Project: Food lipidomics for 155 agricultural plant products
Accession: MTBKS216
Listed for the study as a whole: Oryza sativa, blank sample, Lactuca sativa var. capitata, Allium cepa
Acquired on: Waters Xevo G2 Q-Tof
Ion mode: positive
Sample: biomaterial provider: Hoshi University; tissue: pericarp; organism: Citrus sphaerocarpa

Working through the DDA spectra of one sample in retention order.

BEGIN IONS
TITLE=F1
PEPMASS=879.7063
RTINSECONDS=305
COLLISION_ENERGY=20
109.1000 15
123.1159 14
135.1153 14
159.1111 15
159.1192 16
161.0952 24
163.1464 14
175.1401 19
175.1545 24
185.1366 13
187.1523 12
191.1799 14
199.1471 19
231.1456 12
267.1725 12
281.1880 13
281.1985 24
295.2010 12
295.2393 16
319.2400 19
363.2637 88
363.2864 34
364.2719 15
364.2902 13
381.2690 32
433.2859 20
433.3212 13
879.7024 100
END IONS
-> No confident match or formula.

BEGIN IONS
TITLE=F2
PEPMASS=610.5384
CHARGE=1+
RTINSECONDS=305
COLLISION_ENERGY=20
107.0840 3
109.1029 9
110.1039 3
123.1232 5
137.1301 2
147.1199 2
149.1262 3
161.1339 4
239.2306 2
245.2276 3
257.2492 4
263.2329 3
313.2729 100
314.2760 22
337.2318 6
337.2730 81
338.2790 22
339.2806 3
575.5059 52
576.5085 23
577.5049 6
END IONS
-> diacylglycerol; DG 16:0_18:2; C37H68O5; [M+NH4]+.
Fragment ions: 313.2729 C19H37O3+ | 337.2730 C21H37O3+ | 575.5059 C37H67O4+ (H2O + NH3 lost)

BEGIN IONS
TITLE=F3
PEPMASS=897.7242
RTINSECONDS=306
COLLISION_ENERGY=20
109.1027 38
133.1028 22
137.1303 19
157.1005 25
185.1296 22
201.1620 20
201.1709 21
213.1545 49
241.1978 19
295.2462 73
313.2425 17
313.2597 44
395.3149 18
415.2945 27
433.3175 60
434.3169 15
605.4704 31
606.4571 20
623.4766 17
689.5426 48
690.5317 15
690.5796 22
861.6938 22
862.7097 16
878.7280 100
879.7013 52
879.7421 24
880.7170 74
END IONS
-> No annotation.

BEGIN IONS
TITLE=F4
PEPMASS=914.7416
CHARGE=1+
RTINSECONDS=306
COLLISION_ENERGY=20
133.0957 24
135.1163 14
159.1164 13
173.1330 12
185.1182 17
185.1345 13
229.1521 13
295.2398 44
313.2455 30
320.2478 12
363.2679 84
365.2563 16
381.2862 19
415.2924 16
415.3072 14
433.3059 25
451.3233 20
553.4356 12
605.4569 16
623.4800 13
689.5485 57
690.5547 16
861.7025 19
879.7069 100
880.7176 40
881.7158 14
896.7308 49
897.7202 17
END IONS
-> Ion formula C56H100NO8+; adduct and structure open. Estimated probability 0.97.
Fragment ions: 135.1163 C10H15+ | 159.1164 C12H15+ | 173.1330 C13H17+ | 185.1182 C10H17O3+ | 320.2478 C24H32+• | 363.2679 C26H35O+ | 365.2563 C21H35NO4+• | 381.2862 C19H41O7+ | 415.3072 C23H43O6+ | 553.4356 C32H59NO6+• | 623.4800 C36H65NO7+• | 861.7025 C56H93O6+ (2 H2O + NH3 lost) | 879.7069 C56H95O7+ (H2O + NH3 lost) | 880.7176 C56H96O7+• | 881.7158 C55H95NO7+• | 896.7308 C56H98NO7+ (H2O lost) | 897.7202 C56H97O8+ (NH3 lost)

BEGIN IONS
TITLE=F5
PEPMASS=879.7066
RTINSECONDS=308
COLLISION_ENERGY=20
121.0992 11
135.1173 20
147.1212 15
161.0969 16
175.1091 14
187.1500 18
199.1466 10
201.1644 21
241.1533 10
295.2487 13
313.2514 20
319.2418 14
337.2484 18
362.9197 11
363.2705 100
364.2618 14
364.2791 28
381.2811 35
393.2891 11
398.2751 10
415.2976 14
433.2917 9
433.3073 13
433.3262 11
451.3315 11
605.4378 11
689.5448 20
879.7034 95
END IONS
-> No annotation.

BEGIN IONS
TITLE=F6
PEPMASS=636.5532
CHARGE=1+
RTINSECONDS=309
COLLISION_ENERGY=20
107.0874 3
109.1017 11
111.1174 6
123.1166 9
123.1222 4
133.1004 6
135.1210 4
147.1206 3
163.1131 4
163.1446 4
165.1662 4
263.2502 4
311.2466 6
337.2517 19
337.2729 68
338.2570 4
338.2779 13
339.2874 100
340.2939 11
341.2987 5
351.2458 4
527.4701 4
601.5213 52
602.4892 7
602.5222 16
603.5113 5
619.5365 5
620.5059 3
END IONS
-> Lipid: DG 18:1_18:2 (C39H70O5, [M+NH4]+).
Fragment ions: 109.1017 C8H13+ | 111.1174 C8H15+ | 123.1166 C9H15+ | 133.1004 C10H13+ | 337.2517 C24H33O+ | 337.2729 C21H37O3+ | 339.2874 C21H39O3+ | 601.5213 C39H69O4+ (H2O + NH3 lost)

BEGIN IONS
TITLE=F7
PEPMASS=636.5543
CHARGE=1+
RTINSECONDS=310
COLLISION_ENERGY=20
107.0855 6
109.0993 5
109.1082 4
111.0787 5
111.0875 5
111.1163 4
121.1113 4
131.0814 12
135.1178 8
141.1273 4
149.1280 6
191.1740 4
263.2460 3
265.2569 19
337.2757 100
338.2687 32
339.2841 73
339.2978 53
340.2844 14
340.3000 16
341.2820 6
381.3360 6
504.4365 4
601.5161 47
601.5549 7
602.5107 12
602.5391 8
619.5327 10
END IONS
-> Ion formula C39H74NO5+; adduct and structure open. Class: Glycerolipids. Estimated probability 0.99.
Fragment ions: 107.0855 C8H11+ | 135.1178 C10H15+ | 338.2687 C20H36NO3+ | 341.2820 C24H37O+ | 381.3360 C24H45O3+ | 601.5161 C39H69O4+ (H2O + NH3 lost) | 602.5107 C38H68NO4+ (CH6O lost) | 619.5327 C39H71O5+ (NH3 lost)

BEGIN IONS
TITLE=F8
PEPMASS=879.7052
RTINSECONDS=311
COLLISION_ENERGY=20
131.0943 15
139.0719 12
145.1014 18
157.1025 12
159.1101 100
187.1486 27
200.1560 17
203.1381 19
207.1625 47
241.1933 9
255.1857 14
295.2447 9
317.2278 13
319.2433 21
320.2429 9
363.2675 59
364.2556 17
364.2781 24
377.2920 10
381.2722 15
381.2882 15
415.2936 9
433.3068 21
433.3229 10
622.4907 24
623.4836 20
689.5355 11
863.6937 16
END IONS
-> Unknown.

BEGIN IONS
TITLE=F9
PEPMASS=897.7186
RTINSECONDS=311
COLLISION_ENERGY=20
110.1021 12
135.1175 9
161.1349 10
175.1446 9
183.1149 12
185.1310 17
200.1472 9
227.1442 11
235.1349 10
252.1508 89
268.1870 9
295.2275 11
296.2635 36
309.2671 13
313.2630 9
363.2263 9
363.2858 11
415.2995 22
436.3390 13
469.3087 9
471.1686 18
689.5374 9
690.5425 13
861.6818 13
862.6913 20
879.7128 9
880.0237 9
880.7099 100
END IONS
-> No annotation.

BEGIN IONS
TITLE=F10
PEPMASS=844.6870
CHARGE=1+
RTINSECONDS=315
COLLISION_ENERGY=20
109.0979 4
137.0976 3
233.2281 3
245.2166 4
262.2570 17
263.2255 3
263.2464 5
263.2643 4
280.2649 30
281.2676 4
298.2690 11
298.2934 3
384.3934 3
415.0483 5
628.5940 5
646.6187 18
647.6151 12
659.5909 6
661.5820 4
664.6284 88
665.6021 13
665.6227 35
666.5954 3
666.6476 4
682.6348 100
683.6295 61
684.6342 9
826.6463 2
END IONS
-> Ion C48H94NO10+, likely [M+H]+ of C48H93NO10; structure open. Estimated probability 0.95.
Fragment ions: 280.2649 C18H34NO+ | 647.6151 C46H79O+ | 664.6284 C42H82NO4+ | 665.6227 C46H81O2+ | 682.6348 C42H84NO5+ | 683.6295 C46H83O3+

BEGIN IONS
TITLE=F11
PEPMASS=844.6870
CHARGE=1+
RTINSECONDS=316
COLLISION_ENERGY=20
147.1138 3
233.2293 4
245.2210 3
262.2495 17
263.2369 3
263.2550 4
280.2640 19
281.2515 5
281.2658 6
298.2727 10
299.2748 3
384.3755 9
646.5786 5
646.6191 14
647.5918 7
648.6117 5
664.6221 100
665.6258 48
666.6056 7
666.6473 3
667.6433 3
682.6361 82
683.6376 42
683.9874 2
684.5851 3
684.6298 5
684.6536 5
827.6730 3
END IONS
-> Ion C48H94NO10+, likely [M+H]+ of C48H93NO10; structure open. Estimated probability 0.95.
Fragment ions: 280.2640 C18H34NO+ | 298.2727 C18H36NO2+ | 648.6117 C45H78NO+ | 664.6221 C42H82NO4+ | 666.6056 C41H80NO5+ | 682.6361 C42H84NO5+ | 683.6376 C46H83O3+ | 684.6298 C45H82NO3+ | 684.6536 C42H86NO5+

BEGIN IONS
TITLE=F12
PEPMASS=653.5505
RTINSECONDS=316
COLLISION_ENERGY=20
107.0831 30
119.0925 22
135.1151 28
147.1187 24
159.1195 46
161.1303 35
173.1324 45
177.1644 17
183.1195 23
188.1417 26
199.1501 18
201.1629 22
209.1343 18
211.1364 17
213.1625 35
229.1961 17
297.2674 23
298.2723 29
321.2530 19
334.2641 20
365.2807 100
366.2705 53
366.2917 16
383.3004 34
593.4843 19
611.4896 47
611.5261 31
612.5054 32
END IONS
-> No annotation.

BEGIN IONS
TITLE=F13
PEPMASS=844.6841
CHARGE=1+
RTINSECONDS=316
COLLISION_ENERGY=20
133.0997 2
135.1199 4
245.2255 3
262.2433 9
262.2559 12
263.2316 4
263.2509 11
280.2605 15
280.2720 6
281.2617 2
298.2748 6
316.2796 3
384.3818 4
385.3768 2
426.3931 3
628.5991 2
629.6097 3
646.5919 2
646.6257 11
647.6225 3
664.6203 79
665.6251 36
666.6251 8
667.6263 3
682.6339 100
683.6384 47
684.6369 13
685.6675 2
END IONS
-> Ion C48H94NO10+, likely [M+H]+ of C48H93NO10; structure open. Class: Sphingolipids. Estimated probability 0.96.
Fragment ions: 298.2748 C18H36NO2+ | 384.3818 C24H50NO2+ | 664.6203 C42H82NO4+ | 682.6339 C42H84NO5+

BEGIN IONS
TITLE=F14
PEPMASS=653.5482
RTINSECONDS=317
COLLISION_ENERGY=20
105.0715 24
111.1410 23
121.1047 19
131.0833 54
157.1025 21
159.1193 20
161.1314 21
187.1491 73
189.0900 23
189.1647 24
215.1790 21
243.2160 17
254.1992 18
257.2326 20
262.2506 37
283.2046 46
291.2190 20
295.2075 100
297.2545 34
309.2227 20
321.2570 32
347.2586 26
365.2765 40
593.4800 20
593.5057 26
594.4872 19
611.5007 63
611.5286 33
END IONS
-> Not annotated.

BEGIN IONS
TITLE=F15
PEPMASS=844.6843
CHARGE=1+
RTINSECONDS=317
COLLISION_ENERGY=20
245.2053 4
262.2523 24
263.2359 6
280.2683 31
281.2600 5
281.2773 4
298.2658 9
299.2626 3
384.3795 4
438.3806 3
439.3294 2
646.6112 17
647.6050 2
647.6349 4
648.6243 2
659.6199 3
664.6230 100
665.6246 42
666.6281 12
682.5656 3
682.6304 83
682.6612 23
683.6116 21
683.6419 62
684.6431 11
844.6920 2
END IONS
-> Ion C48H94NO10+, likely [M+H]+ of C48H93NO10; structure open. Estimated probability 0.95.
Fragment ions: 262.2523 C18H32N+ | 263.2359 C18H31O+ | 646.6112 C42H80NO3+ | 647.6349 C43H83O3+ | 664.6230 C42H82NO4+ | 682.6304 C42H84NO5+ | 682.6612 C47H86O2+• | 844.6920 C48H94NO10+ precursor

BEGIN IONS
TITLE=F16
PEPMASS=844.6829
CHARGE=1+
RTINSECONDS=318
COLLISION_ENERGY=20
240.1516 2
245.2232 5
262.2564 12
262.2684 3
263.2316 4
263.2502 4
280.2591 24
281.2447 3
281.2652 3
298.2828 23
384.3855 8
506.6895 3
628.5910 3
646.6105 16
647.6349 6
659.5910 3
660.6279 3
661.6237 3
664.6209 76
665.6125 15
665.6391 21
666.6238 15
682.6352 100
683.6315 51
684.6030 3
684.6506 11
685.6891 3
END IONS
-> Ion C48H94NO10+, likely [M+H]+ of C48H93NO10; structure open. Estimated probability 0.91.
Fragment ions: 384.3855 C24H50NO2+ | 646.6105 C42H80NO3+ | 647.6349 C43H83O3+ | 664.6209 C42H82NO4+ | 682.6352 C42H84NO5+ | 683.6315 C46H83O3+ | 684.6506 C42H86NO5+

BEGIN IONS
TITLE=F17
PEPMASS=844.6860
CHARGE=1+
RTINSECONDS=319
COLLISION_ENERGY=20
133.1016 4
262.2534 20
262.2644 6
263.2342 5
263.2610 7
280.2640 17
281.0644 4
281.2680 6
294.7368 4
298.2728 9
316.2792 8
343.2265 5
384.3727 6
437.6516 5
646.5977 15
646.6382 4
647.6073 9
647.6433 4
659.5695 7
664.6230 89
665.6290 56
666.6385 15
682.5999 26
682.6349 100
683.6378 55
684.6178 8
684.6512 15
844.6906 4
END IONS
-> Ion C48H94NO10+, likely [M+H]+ of C48H93NO10; structure open. Estimated probability 0.93.
Fragment ions: 262.2534 C18H32N+ | 280.2640 C18H34NO+ | 298.2728 C18H36NO2+ | 343.2265 C22H31O3+ | 646.5977 C38H80NO6+ | 664.6230 C42H82NO4+ | 666.6385 C42H84NO4+ | 682.5999 C41H80NO6+ | 682.6349 C42H84NO5+ | 683.6378 C46H83O3+ | 684.6178 C41H82NO6+ | 684.6512 C42H86NO5+ | 844.6906 C48H94NO10+ precursor

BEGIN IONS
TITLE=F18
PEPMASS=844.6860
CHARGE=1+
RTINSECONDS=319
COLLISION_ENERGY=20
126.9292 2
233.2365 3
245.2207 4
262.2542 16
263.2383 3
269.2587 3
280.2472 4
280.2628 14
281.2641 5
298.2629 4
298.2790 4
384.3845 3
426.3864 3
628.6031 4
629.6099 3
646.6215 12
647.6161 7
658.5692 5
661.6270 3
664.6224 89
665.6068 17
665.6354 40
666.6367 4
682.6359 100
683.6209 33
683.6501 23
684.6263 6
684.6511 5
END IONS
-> Ion C48H94NO10+, likely [M+H]+ of C48H93NO10; structure open. Class: Sphingolipids. Estimated probability 0.90.
Fragment ions: 262.2542 C18H32N+ | 280.2628 C18H34NO+ | 647.6161 C46H79O+ | 664.6224 C42H82NO4+ | 665.6068 C42H81O5+ | 682.6359 C42H84NO5+ | 683.6209 C42H83O6+

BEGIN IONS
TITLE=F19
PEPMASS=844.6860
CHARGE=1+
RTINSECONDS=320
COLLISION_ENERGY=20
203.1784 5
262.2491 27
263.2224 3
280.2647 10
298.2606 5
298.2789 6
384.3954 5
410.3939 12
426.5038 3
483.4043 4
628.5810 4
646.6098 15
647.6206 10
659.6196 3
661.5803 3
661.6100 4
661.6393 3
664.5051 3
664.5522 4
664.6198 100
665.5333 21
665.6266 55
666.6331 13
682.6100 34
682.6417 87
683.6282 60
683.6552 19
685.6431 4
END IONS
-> Ion C48H94NO10+, likely [M+H]+ of C48H93NO10; structure open. Estimated probability 0.93.
Fragment ions: 203.1784 C15H23+ | 280.2647 C18H34NO+ | 646.6098 C42H80NO3+ | 664.6198 C42H82NO4+ | 665.6266 C46H81O2+ | 666.6331 C46H82O2+• | 683.6552 C43H87O5+

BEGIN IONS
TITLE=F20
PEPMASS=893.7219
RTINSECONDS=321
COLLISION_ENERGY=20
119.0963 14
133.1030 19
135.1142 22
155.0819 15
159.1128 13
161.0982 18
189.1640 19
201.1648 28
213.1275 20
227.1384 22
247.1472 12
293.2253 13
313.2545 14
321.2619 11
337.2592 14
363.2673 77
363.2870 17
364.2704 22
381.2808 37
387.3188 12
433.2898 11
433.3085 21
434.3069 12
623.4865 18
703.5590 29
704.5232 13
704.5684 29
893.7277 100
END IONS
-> Unassigned.

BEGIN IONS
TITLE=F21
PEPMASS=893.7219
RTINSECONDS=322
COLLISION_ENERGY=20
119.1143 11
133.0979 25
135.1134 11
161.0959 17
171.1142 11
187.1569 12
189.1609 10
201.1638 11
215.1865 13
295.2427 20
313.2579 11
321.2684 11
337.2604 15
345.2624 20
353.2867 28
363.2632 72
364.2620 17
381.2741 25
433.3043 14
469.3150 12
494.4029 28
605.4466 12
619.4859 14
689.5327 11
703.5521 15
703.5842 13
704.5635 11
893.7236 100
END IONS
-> Unassigned.

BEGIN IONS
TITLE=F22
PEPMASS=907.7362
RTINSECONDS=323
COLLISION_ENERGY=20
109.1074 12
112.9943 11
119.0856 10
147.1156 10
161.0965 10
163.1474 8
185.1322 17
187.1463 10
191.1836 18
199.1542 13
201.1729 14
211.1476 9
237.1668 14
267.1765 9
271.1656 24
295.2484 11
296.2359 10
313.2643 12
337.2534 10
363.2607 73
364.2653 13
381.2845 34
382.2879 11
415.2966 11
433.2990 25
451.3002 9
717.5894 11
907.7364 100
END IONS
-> Unknown.
